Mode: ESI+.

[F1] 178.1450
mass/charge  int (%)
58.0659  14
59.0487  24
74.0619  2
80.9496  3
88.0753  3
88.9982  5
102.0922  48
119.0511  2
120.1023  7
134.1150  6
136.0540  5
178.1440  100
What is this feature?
The ion is C8H20NO3+. Class: Organonitrogen compounds. Retention time: 1.6 min.
Chance of each structure for C8H20NO3 [M]+: bis(2-hydroxyethyl)-(3-hydroxypropyl)-methylazanium, C[N+](CCO)(CCO)CCCO 0.46 | bis(2-hydroxyethyl)-(2-methoxyethyl)-methylazanium, COCC[N+](C)(CCO)CCO 0.19 | something else 0.35
Assigned peaks: 58.0659 = C3H8N+ | 59.0487 = C3H7O+ | 88.0753 = C4H10NO+ (loss of C4H10O2) | 102.0922 = C5H12NO+ (loss of C3H8O2) | 120.1023 = C5H14NO2+ (loss of C3H6O) | 178.1440 = C8H20NO3+ (precursor)

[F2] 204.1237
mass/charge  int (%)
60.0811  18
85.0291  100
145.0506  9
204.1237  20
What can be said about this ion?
The ion is C9H18NO4+. Retention time: 1.8 min.
Assigned peaks: 60.0811 = C3H10N+ | 85.0291 = C4H5O2+ | 145.0506 = C6H9O4+ (loss of C3H9N) | 204.1237 = C9H18NO4+ (precursor)

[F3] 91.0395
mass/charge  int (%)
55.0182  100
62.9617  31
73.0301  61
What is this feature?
C3H7O3+; most likely C3H6O3 as [M+H]+. No structure assigned. Retention time: 1.9 min.
Chance of each structure for C3H6O3 [M+H]+: Lactic acid, CC(O)C(=O)O 0.09 | 3-hydroxypropionic acid, O=C(O)CCO 0.05 | Glyceraldehyde, O=CC(O)CO 0.05 | cyclopropane-1,2,3-triol, OC1C(O)C1O (in silico) 0.03 | something else 0.78
Assigned peaks: 55.0182 = C3H3O+ (loss of 2 H2O)

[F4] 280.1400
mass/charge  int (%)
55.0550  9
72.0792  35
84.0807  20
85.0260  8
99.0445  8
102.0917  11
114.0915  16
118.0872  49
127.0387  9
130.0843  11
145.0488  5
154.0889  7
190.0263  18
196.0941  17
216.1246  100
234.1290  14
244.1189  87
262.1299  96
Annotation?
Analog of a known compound (CC(C)(C)C(N)C(=O)OCC(=O)C(O)C(O)C(O)CO); mass difference -14.0157, -CH2. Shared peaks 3, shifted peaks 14. Likely C11H21NO7, observed as [M+H]+. The formula is firmer than the structure. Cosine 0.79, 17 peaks. Retention time: 1.9 min.
Assigned peaks: 55.0550 = C4H7+ | 84.0807 = C5H10N+ | 102.0917 = C5H12NO+ | 114.0915 = C6H12NO+ | 118.0872 = C5H12NO2+ | 216.1246 = C10H18NO4+ (loss of CH2O2 + H2O) | 244.1189 = C11H18NO5+ (loss of 2 H2O) | 262.1299 = C11H20NO6+ (loss of H2O)

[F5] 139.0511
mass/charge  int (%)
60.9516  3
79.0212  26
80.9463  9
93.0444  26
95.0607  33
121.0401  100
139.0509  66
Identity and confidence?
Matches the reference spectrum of Urocanic acid. Formula C6H6N2O2, ion [M+H]+, structure O=C(O)C=Cc1cnc[nH]1. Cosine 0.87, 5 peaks. Retention time: 2.1 min.
Assigned peaks: 93.0444 = C5H5N2+ (loss of CH2O2) | 95.0607 = C5H7N2+ (loss of CO2) | 121.0401 = C6H5N2O+ (loss of H2O) | 139.0509 = C6H7N2O2+ (precursor)

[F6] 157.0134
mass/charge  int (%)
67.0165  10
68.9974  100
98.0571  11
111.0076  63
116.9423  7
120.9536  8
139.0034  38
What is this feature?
The ion is C6H5O5+. Possibly formed in the source. Retention time: 2.3 min.
Assigned peaks: 68.9974 = C3HO2+ (loss of C3H4O3) | 111.0076 = C5H3O3+ (loss of CH2O2)

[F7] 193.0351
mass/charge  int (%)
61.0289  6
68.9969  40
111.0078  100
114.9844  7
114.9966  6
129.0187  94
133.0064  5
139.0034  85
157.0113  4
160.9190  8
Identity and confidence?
Citric acid, C6H8O7, [M+H]+, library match (level 2). SMILES O=C(O)CC(O)(CC(=O)O)C(=O)O. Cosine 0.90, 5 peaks. Retention time: 2.4 min.
Assigned peaks: 68.9969 = C3HO2+ | 111.0078 = C5H3O3+ (loss of CH6O4) | 129.0187 = C5H5O4+ (loss of CH2O2 + H2O)

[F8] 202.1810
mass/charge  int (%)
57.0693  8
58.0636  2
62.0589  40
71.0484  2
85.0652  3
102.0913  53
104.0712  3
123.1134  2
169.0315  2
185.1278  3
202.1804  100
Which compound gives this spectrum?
[M+H]+ of 4-Hydroxy-1-(2-hydroxyethyl)-2,2,6,6-tetramethylpiperidine (C11H23NO2); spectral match. CC1(C)CC(O)CC(C)(C)N1CCO Stereochemistry is not determined. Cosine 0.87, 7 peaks. Retention time: 2.4 min.
Assigned peaks: 57.0693 = C4H9+ | 85.0652 = C5H9O+ | 102.0913 = C5H12NO+ | 202.1804 = C11H24NO2+ (precursor)

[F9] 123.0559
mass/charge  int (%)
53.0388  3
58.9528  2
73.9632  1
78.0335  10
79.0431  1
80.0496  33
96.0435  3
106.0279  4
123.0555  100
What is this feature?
[M+H]+ of Nicotinamide (C6H6N2O); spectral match. NC(=O)c1cccnc1. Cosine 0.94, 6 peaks. Retention time: 2.4 min.
Assigned peaks: 53.0388 = C4H5+ (loss of C2H2N2O) | 78.0335 = C5H4N+ (loss of CH3NO) | 80.0496 = C5H6N+ (loss of HNCO) | 123.0555 = C6H7N2O+ (precursor)

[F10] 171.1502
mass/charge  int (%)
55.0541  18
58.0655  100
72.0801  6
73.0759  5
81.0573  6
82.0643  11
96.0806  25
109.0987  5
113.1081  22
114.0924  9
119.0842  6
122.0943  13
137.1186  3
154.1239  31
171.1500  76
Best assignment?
The ion is C9H19N2O+. Retention time: 2.5 min.
Assigned peaks: 55.0541 = C4H7+ | 58.0655 = C3H8N+ | 72.0801 = C4H10N+ (loss of C5H9NO) | 73.0759 = C3H9N2+ (loss of C6H10O) | 96.0806 = C6H10N+ (loss of C3H9NO) | 113.1081 = C6H13N2+ (loss of C3H6O) | 114.0924 = C6H12NO+ (loss of C3H7N) | 154.1239 = C9H16NO+ (loss of NH3) | 171.1500 = C9H19N2O+ (precursor)

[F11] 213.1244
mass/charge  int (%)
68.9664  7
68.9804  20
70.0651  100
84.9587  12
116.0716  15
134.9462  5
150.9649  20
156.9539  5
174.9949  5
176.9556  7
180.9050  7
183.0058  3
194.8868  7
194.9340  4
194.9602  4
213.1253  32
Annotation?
C10H17N2O3+; most likely C10H16N2O3 as [M+H]+. No structure assigned. Retention time: 2.6 min.
Chance of each structure for C10H16N2O3 [M+H]+: Pro-Pro, O=C(O)C1CCCN1C(=O)C1CCCN1 0.29 | something else 0.71
Assigned peaks: 70.0651 = C4H8N+ | 116.0716 = C5H10NO2+ (loss of C5H7NO) | 213.1253 = C10H17N2O3+ (precursor)

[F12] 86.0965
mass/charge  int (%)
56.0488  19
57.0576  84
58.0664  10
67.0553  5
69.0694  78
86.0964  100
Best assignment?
C5H12N+; most likely C5H11N as [M+H]+. No structure assigned. Retention time: 2.7 min.
Chance of each structure for C5H11N [M+H]+: pentan-2-imine, CCCC(C)=N 0.12 | 2-methylbutan-1-imine, CCC(C)C=N 0.07 | something else 0.81
Assigned peaks: 56.0488 = C3H6N+ (loss of C2H6) | 69.0694 = C5H9+ (loss of NH3) | 86.0964 = C5H12N+ (precursor)

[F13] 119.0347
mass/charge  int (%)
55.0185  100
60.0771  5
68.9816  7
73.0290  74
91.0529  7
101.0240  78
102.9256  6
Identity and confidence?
C4H7O4+; most likely C4H6O4 as [M+H]+. No structure assigned. Retention time: 2.8 min.
Chance of each structure for C4H6O4 [M+H]+: Succinic acid, O=C(O)CCC(=O)O 0.34 | something else 0.66
Assigned peaks: 55.0185 = C3H3O+ (loss of CH2O2 + H2O) | 73.0290 = C3H5O2+ (loss of CH2O2) | 101.0240 = C4H5O3+ (loss of H2O)

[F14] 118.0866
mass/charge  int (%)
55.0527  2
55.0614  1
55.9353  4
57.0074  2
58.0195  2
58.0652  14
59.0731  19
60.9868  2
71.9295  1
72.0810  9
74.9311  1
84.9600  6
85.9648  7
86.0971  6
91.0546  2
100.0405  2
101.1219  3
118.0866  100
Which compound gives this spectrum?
The ion is C5H12NO2+. Retention time: 3.0 min.
Assigned peaks: 58.0652 = C3H8N+ (loss of C2H4O2) | 72.0810 = C4H10N+ (loss of CH2O2) | 118.0866 = C5H12NO2+ (precursor)

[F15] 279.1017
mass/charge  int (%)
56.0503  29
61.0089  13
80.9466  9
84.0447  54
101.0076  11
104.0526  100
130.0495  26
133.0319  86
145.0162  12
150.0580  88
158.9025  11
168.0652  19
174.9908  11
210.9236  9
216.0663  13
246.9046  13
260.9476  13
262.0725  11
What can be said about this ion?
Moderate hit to gamma-Glutamylmethionine, O=C(O)C(CCSC)NC(=O)CCC(N)C(=O)O; C10H18N2O5S as [M+H]+. The formula is firmer than the structure. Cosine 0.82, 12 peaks. Retention time: 4.1 min.
Assigned peaks: 56.0503 = C3H6N+ | 84.0447 = C4H6NO+ | 104.0526 = C4H10NS+ | 130.0495 = C5H8NO3+ | 133.0319 = C5H9O2S+ | 150.0580 = C5H12NO2S+ | 168.0652 = C8H10NO3+

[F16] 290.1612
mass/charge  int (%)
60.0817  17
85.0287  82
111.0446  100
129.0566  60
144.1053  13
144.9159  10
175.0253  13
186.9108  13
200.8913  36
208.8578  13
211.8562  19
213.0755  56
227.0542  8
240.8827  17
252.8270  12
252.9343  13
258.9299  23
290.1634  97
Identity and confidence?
acylcarnitine; CAR 6:1;O2; C13H23NO6; [M+H]+. Retention time: 4.1 min.
Assigned peaks: 60.0817 = C3H10N+ | 85.0287 = C4H5O2+ | 111.0446 = C6H7O2+ | 129.0566 = C9H7N+• | 213.0755 = C10H13O5+ (loss of C3H11NO) | 290.1634 = C13H24NO6+ (precursor)

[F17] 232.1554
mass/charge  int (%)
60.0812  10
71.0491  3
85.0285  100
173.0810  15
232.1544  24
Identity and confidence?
[M]+ of CAR 4:0, C11H22NO4; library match, given at the level the spectrum supports. Branching and the place of the chain on the backbone are not determined. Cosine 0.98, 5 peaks. Retention time: 4.1 min.
Assigned peaks: 60.0812 = C3H10N+ | 71.0491 = C4H7O+ | 85.0285 = C4H5O2+ | 173.0810 = C8H13O4+ (loss of C3H9N) | 232.1544 = C11H22NO4+ (precursor)

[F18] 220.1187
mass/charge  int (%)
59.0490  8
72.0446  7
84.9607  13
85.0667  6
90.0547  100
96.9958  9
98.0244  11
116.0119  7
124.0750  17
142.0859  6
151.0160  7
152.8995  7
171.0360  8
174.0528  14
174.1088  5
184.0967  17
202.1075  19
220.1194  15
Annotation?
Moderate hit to pantothenic acid, CC(C)(CO)C(O)C(=O)NCCC(=O)O; C9H17NO5 as [M+H]+. The formula is firmer than the structure. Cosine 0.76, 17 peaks. Retention time: 4.7 min.
Assigned peaks: 59.0490 = C3H7O+ | 72.0446 = C3H6NO+ | 90.0547 = C3H8NO2+ | 98.0244 = C4H4NO2+ | 124.0750 = C7H10NO+ (loss of C2H8O4) | 142.0859 = C7H12NO2+ (loss of C2H6O3) | 184.0967 = C9H14NO3+ (loss of 2 H2O) | 202.1075 = C9H16NO4+ (loss of H2O) | 220.1194 = C9H18NO5+ (precursor)

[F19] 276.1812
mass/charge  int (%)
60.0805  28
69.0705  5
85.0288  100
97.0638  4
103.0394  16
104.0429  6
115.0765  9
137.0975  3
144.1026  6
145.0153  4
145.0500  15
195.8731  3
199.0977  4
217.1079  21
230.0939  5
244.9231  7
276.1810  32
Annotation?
Level 3: CAR 6:0;O | C13H25NO5 | [M+H]+. Retention time: 4.9 min.
Assigned peaks: 60.0805 = C3H10N+ | 69.0705 = C5H9+ | 85.0288 = C4H5O2+ | 103.0394 = C4H7O3+ | 115.0765 = C6H11O2+ | 144.1026 = C7H14NO2+ | 145.0500 = C6H9O4+ | 217.1079 = C10H17O5+ (loss of C3H9N) | 276.1810 = C13H26NO5+ (precursor)

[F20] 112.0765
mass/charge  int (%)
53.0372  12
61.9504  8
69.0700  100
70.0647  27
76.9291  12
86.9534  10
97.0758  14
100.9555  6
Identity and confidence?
C6H10NO+; most likely C6H9NO as [M+H]+. No structure assigned. Retention time: 5.1 min.
Chance of each structure for C6H9NO [M+H]+: 1-methylcyclobut-2-ene-1-carboxamide, CC1(C(N)=O)C=CC1 0.22 | 1-isocyanato-2-methylcyclobutane, CC1CCC1N=C=O 0.14 | 1-azabicyclo[2.2.1]heptan-2-one, O=C1CC2CCN1C2 0.09 | 2,3-dimethylcycloprop-2-ene-1-carboxamide, CC1=C(C)C1C(N)=O 0.07 | something else 0.48
Assigned peaks: 69.0700 = C5H9+ (loss of HNCO) | 70.0647 = C4H8N+ (loss of C2H2O)

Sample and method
Species: Mus musculus
Instrument: 6545 Q-TOF LC/MS
Study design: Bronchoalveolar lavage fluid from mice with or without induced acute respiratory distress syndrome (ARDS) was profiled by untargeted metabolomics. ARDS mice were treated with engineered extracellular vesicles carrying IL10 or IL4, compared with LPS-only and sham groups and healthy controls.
Latitude and longitude as deposited: 40.00 N, 83.02 W
Treatment: sham (no EV treatment)
Extract: chloroform-methanol-water (1:3:1)
Health: ARDS model
Material: bronchoalveolar lavage fluid
Data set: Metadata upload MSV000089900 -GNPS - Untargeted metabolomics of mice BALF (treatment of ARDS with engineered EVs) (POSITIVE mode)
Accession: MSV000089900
